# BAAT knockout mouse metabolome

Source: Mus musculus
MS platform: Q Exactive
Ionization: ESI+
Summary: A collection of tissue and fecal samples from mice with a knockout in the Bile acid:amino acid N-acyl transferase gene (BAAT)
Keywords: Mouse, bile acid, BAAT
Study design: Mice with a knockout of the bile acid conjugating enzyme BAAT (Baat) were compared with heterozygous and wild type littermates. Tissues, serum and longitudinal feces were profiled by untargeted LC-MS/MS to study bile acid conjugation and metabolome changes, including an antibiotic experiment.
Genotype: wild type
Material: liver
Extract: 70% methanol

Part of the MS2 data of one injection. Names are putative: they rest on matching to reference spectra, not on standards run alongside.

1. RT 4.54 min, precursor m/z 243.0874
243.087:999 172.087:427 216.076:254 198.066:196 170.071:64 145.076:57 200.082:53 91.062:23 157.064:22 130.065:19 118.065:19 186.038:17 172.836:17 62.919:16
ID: C12H10N4O2, seen as [M+H]+. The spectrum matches lumichrome, Cc1cc2nc3nc(O)nc(O)c3nc2cc1C (MSI level 2). Regioisomers cannot be ruled out by MS2.

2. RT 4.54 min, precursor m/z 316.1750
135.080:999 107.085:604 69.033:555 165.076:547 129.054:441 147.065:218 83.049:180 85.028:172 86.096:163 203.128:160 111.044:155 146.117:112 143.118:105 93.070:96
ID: The ion is C15H26NO6+. (p = 0.99)

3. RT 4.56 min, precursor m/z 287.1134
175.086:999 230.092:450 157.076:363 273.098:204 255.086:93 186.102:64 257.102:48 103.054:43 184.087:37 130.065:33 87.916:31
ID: Ion C14H15N4O3+, likely [M+H]+ of C14H14N4O3; structure open. (p = 0.96).
Chance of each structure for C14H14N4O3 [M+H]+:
  10-(methoxymethyl)-7,8-dimethylbenzo[g]pteridine-2,4-dione, COCn1c2nc(=O)[nH]c(=O)c-2nc2cc(C)c(C)cc21, p=0.32
  10-(2-hydroxyethyl)-7,8-dimethylbenzo[g]pteridine-2,4-dione, Cc1cc2nc3c(=O)[nH]c(=O)nc-3n(CCO)c2cc1C, p=0.08
  COCn1c(=O)nc(O)c2nc3cc(C)c(C)cc3nc21 (in silico), p=0.04
  Cc1cc2c(cc1C)[n+]([O-])c1c(=O)n(C)c(=O)nc-1n2C, p=0.03
  something else, p=0.53

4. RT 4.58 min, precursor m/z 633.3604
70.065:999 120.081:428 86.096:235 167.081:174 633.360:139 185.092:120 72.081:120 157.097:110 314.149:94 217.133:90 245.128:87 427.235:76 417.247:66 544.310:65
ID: Ion C31H49N6O8+, likely [M+H]+ of C31H48N6O8; structure open. (p = 0.91).
Chance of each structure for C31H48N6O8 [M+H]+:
  CC(C)CC(NC(=O)C(CO)NC(=O)C1CCCN1C(=O)C(N)Cc1ccccc1)C(=O)NC(C(=O)NC(C)C(=O)O)C(C)C (in silico), p=0.10
  something else, p=0.90

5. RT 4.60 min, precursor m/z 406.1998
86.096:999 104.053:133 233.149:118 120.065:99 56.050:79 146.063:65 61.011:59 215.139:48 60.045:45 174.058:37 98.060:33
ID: Ion C17H32N3O6S+, likely [M+H]+ of C17H31N3O6S; structure open. (p = 1.00).
Chance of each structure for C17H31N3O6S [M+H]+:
  COC(=O)C(CO)NC(=O)C(CC(C)C)NC(=O)C(CCSC)NC(C)=O (in silico), p=0.17
  something else, p=0.83

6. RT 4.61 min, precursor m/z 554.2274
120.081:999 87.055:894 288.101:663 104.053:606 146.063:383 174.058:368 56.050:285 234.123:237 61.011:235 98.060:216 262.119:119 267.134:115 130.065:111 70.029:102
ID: Ion C24H36N5O8S+, likely [M+H]+ of C24H35N5O8S; structure open. (p = 0.99)

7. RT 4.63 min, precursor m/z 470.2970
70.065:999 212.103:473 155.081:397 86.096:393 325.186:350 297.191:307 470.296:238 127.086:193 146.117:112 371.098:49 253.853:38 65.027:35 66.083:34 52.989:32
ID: Ion C22H40N5O6+, likely [M+H]+ of C22H39N5O6; structure open. (p = 0.94)

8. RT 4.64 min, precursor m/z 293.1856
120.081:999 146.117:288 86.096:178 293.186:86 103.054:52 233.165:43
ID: Ion C16H25N2O3+, likely [M+H]+ of C16H24N2O3; structure open. (p = 0.99).
Chance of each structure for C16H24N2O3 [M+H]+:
  COC(=O)C(CC(C)C)NC(=O)C(N)Cc1ccccc1, p=0.46
  COC(=O)C(Cc1ccccc1)NC(=O)C(N)CC(C)C, p=0.07
  CCC(C)C(NC(=O)C(N)Cc1ccccc1)C(=O)OC (in silico), p=0.03
  something else, p=0.44

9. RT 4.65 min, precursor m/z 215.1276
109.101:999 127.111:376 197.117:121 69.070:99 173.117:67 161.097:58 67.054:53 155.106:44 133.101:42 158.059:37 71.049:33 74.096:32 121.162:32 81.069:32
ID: Ion C11H19O4+, likely [M+H]+ of C11H18O4; structure open. (p = 0.97)

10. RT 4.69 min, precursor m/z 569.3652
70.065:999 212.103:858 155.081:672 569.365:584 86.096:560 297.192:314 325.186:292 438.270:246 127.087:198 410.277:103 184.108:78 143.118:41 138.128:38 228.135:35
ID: Ion C27H49N6O7+, likely [M+H]+ of C27H48N6O7; structure open. Likely class: Polypeptides. (p = 0.99)

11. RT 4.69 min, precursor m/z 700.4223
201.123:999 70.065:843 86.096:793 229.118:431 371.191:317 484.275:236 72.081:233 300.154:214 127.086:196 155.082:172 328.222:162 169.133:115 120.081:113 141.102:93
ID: Ion C32H58N7O10+, likely [M+H]+ of C32H57N7O10; structure open. (p = 0.98)

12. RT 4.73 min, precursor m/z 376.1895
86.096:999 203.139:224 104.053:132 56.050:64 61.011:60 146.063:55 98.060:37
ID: Ion C16H30N3O5S+, likely [M+H]+ of C16H29N3O5S; structure open. Likely class: Carboxylic acids and derivatives. (p = 0.99).
Chance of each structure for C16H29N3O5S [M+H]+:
  CSCCC(NC(C)=O)C(=O)NC(CC(C)C)C(=O)NC(C)C(=O)O (in silico), p=0.10
  COC(=O)CNC(=O)C(CC(C)C)NC(=O)C(CCSC)NC(C)=O (in silico), p=0.04
  something else, p=0.86
